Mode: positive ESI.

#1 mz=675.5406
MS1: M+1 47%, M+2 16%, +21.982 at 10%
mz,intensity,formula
184.076,100,C12H10NO+
Result: Composition C37H76N2O6P+; not identified further. Confidence 1.00. tR 167 s.

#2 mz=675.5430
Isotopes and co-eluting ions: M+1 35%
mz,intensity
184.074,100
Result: Likely formula C37H75N2O6P ([M+H]+, ion C37H76N2O6P+). Class: Sphingolipids. Confidence 0.98. tR 173 s.

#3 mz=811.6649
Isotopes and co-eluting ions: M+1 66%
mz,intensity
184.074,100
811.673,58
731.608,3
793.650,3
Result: Fragments are those of a sphingomyelin. Mass fits SM 42:3;O2, C47H91N2O6P, as [M+H]+. tR 168 s.

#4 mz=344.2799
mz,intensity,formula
85.029,100,C4H5O2+
344.276,18,C19H38NO4+ (precursor)
184.065,12,
265.264,12,
285.200,12,
57.032,6,C3H5O+
60.076,6,
72.077,6,
81.073,6,
82.063,6,
86.095,6,
124.995,6,
144.096,6,
183.162,6,
Result: Composition C19H38NO4+; not identified further. Class: Fatty Acyls. Confidence 0.96. tR 174 s.

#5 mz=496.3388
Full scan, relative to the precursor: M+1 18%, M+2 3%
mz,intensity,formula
184.076,100,C12H10NO+
104.107,32,C5H14NO+
496.341,19,C24H51NO7P+ (precursor)
478.328,7,C24H49NO6P+ (H2O lost)
86.092,3,
258.117,3,
313.275,2,C19H37O3+ (C5H14NO4P lost)
Result: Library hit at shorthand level: LPC 16:0 | C24H51NO7P | [M]+. (lysophosphatidylcholine). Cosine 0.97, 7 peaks. tR 177 s.

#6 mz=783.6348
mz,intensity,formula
184.074,100,
783.632,35,C45H88N2O6P+ (precursor)
86.096,6,C5H12N+
262.047,6,C9H13NO6P+
725.529,6,
729.577,6,
765.637,6,
124.989,3,
725.574,3,
725.601,3,
729.539,3,
765.602,3,
765.657,3,
Result: Level 3: SM 40:3;O2 | C45H87N2O6P | [M+H]+. tR 170 s.

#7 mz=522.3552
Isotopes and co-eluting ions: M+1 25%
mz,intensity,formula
184.072,100,C5H15NO4P+
104.106,8,C5H14NO+
522.358,7,C26H53NO7P+ (precursor)
504.348,3,
Result: Composition C26H53NO7P+; not identified further. Class: Glycerophospholipids. Confidence 1.00. tR 180 s.

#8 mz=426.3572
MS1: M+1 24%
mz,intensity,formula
85.030,100,
426.355,59,C25H48NO4+ (precursor)
60.082,25,C3H10N+
367.295,4,
144.098,4,
265.254,4,C18H33O+ (C7H15NO3 lost)
283.182,4,
57.069,3,C4H9+
184.072,3,
247.237,3,
Result: Lipid CAR 18:1 (C25H47NO4, [M+H]+), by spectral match. Belongs to acylcarnitine. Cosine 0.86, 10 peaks. tR 164 s.

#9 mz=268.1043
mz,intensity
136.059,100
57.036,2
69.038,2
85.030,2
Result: [M+H]+, C10H13N5O4, Nc1ncnc2c1ncn2C1OC(CO)C(O)C1O, Adenosine [level 2]. (Nucleosides, nucleotides, and analogues / Purine nucleosides). tR 161 s.

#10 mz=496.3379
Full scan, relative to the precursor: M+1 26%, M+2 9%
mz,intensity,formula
184.072,100,C5H15NO4P+
104.109,29,
478.328,9,C24H49NO6P+ (H2O lost)
478.310,5,
86.095,3,
258.110,3,
71.077,2,
313.271,2,
419.274,2,
494.349,2,
Result: C24H50NO7P, seen as [M+H]+: LPC 16:0. (lysophosphatidylcholine). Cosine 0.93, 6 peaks. tR 174 s.

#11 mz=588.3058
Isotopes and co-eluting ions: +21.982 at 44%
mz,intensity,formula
529.234,100,C24H43KO8P+ (C3H9N lost)
529.215,68,
529.253,54,
588.310,54,C27H52KNO8P+ (precursor)
162.955,41,C2H5KO4P+
86.097,27,C5H12N+
184.082,14,
Result: Composition C27H52KNO8P+; not identified further. Class: Glycerophospholipids. Another ion of the same compound would help confirm this. Confidence 0.93. tR 162 s.

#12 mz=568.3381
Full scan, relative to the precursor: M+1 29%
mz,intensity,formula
184.076,100,C12H10NO+
104.107,13,C5H14NO+
550.336,4,
Result: Composition C28H52NNaO7P+; not identified further. Class: Glycerophospholipids. Another ion of the same compound would help confirm this. Confidence 0.95. tR 178 s.

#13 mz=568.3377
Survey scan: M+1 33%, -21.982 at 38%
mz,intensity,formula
184.074,100,
568.342,32,C30H51NO7P+ (precursor)
104.106,28,C5H14NO+
550.313,7,
86.093,3,
Result: [M+H]+ of LPC 22:6, C30H50NO7P (rule-based lipid annotation). tR 174 s.

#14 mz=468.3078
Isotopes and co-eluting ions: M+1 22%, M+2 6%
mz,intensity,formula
184.072,100,C5H15NO4P+
104.106,27,C5H14NO+
450.314,5,
86.091,3,
124.994,3,
285.236,3,
296.318,3,
450.281,3,
Result: Fragments are those of a lysophosphatidylcholine. Mass fits LPC 14:0, C22H46NO7P, as [M+H]+. tR 185 s.

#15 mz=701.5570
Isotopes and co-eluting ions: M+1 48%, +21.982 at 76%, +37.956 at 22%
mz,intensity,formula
184.072,100,C5H15NO4P+
86.096,2,
577.488,2,
642.394,2,
683.543,2,
683.568,2,
Result: Fragments are those of a sphingomyelin. Mass fits SM 34:2;O2, C39H77N2O6P, as [M+H]+. tR 161 s.

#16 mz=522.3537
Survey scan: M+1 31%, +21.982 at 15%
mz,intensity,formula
184.076,100,C12H10NO+
104.104,26,
522.354,17,C26H53NO7P+ (precursor)
504.341,5,C26H51NO6P+ (H2O lost)
86.097,4,C5H12N+
Result: Composition C26H53NO7P+; not identified further. Class: Glycerophospholipids. Confidence 1.00. tR 172 s.

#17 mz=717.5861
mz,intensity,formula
184.072,100,C5H15NO4P+
Result: Level 3: SM 35:1;O2 | C40H81N2O6P | [M+H]+. tR 171 s.

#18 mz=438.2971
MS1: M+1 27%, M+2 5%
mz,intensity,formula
266.283,100,C18H36N+ (C3H9O6P lost)
284.294,44,C18H38NO+ (C3H7O5P lost)
44.049,17,
420.284,14,C21H43NO5P+ (H2O lost)
420.313,11,
438.303,10,
364.251,8,
155.007,5,
97.109,3,
104.109,3,
Result: Tentative: LPE O-16:1 (C21H44NO6P, [M+H]+). Class: ether lysophosphatidylethanolamine. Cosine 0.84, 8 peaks. tR 184 s.

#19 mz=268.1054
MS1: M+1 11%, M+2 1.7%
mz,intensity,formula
136.062,100,C5H6N5+ protonated adenine
Result: Level 2: Adenosine | C10H13N5O4 | [M+H]+ | Nc1ncnc2c1ncn2C1OC(CO)C(O)C1O Isomers are not excluded. Compound class: Nucleosides, nucleotides, and analogues / Purine nucleosides. tR 162 s.

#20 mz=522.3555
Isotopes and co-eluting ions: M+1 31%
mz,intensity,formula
184.072,100,C5H15NO4P+
104.109,26,
504.348,5,C26H51NO6P+ (H2O lost)
86.096,2,
Result: Composition C26H53NO7P+; not identified further. Class: Glycerophospholipids. Confidence 1.00. tR 173 s.

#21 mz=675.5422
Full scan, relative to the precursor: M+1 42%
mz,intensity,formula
184.072,100,C5H15NO4P+
675.542,8,C37H76N2O6P+ (precursor)
Result: Lipid SM 32:1;O2 (C37H75N2O6P, [M+H]+); chains and positions are not fixed. Confidence 0.94. tR 168 s.

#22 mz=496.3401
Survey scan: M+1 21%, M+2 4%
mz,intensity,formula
184.076,100,C12H10NO+
104.106,13,C5H14NO+
496.341,8,C24H51NO7P+ (precursor)
478.334,4,
86.097,2,
Result: Composition C24H51NO7P+; not identified further. Class: Glycerophospholipids. May be an in-source fragment. Confidence 0.99. tR 183 s.

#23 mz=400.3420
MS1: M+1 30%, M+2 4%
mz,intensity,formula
85.028,100,C4H5O2+
400.341,50,C23H46NO4+ (precursor)
60.080,12,C3H10N+
341.276,9,
239.229,5,
Result: Composition C23H46NO4+; not identified further. Class: Fatty Acyls. Confidence 1.00. tR 166 s.

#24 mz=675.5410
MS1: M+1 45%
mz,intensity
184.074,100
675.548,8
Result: Lipid SM 32:1;O2 (C37H75N2O6P, [M+H]+); chains and positions are not fixed. Confidence 0.93. tR 172 s.

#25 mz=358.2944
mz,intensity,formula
85.027,100,C4H5O2+
60.080,22,C3H10N+
114.075,14,
358.294,14,C20H40NO4+ (precursor)
71.079,7,
114.061,7,
144.093,7,
299.217,7,
Result: Composition C20H40NO4+; not identified further. Class: Fatty Acyls. Confidence 1.00. tR 172 s.

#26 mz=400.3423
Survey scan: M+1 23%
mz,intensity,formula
85.028,100,C4H5O2+
400.338,52,C23H46NO4+ (precursor)
60.081,14,C3H10N+
341.261,10,
239.234,4,
144.096,3,
109.096,2,
Result: Composition C23H46NO4+; not identified further. Class: Fatty Acyls. Confidence 1.00. tR 161 s.

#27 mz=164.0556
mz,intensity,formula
119.035,100,C5H3N4+ (CH3NO lost)
92.022,49,
121.050,32,C5H5N4+ (HNCO lost)
147.029,20,
94.041,11,
96.051,11,
67.027,7,
122.031,7,
69.047,5,
65.013,3,
68.020,3,
Result: [M+H]+ of C6H5N5O: Pterin, Nc1nc(O)c2nccnc2n1. Class: Pteridines and derivatives. Confidence 0.91. tR 178 s.
Possible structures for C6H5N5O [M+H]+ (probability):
Pterin, Nc1nc(O)c2nccnc2n1 91%
2-imino-8-methylpurin-6-one, CC1=NC2=NC(N)=NC(=O)C2=N1 3%
none of these 6%

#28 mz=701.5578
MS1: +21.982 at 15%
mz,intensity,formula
184.072,100,C5H15NO4P+
Result: Likely formula C39H77N2O6P ([M+H]+, ion C39H78N2O6P+). Class: Sphingolipids. Confidence 1.00. tR 166 s.

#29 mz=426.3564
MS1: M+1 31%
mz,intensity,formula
85.029,100,C4H5O2+
60.082,19,C3H10N+
57.035,5,C3H5O+
81.073,5,
83.085,5,C6H11+
109.101,5,C8H13+
121.099,5,
144.102,5,C7H14NO2+
149.133,5,C11H17+
163.141,5,
177.172,5,
265.260,5,
311.225,5,
367.264,5,
Result: Composition C25H48NO4+; not identified further. Class: Fatty Acyls. Confidence 1.00. tR 158 s.

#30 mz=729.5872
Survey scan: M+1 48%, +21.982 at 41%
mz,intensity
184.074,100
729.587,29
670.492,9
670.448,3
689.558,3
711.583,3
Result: sphingomyelin; SM 36:2;O2; C41H81N2O6P; [M+H]+. Only the total of carbons and double bonds is known. tR 163 s.

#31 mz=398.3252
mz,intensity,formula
85.029,100,C4H5O2+
398.328,46,C23H44NO4+ (precursor)
60.082,24,C3H10N+
121.099,8,
144.091,8,
144.102,8,C7H14NO2+
182.014,8,
184.067,8,
198.049,8,
219.202,8,
237.219,8,C16H29O+ (C7H15NO3 lost)
255.155,8,
Result: Composition C23H44NO4+; not identified further. Class: Fatty Acyls. Confidence 1.00. tR 160 s.

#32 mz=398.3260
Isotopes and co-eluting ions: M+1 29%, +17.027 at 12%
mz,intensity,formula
85.029,100,C4H5O2+
136.059,54,C4H10NO4+
398.324,27,C23H44NO4+ (precursor)
60.082,14,C3H10N+
97.030,6,
339.244,4,
57.035,3,
69.037,3,
81.067,3,
109.105,3,
144.098,3,
237.202,3,
241.148,3,
269.169,3,
Result: Composition C23H44NO4+; not identified further. Class: Fatty Acyls. Confidence 1.00. tR 166 s.

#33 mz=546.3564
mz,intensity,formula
184.068,100,
546.364,17,
104.106,15,C5H14NO+
528.351,6,
86.099,3,
185.076,3,
262.244,2,
310.761,2,
Result: C28H52NO7P, seen as [M+H]+: LPC 20:3. Class: lysophosphatidylcholine. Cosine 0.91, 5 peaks. tR 177 s.

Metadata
Organism: Homo sapiens
Instrument: ABI Sciex 6600 TripleTOF
Study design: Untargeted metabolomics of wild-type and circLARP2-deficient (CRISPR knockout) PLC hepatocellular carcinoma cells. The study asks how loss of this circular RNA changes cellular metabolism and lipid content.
Sample metadata: strain: PLC/PRF/5 (PLC) hepatocellular carcinoma cell line; material: Cultured cells; genotype: wild type; chromatography: HILIC; ACQUITY UPLC BEH Amide (100 x 2.1mm,1.7um)
Title: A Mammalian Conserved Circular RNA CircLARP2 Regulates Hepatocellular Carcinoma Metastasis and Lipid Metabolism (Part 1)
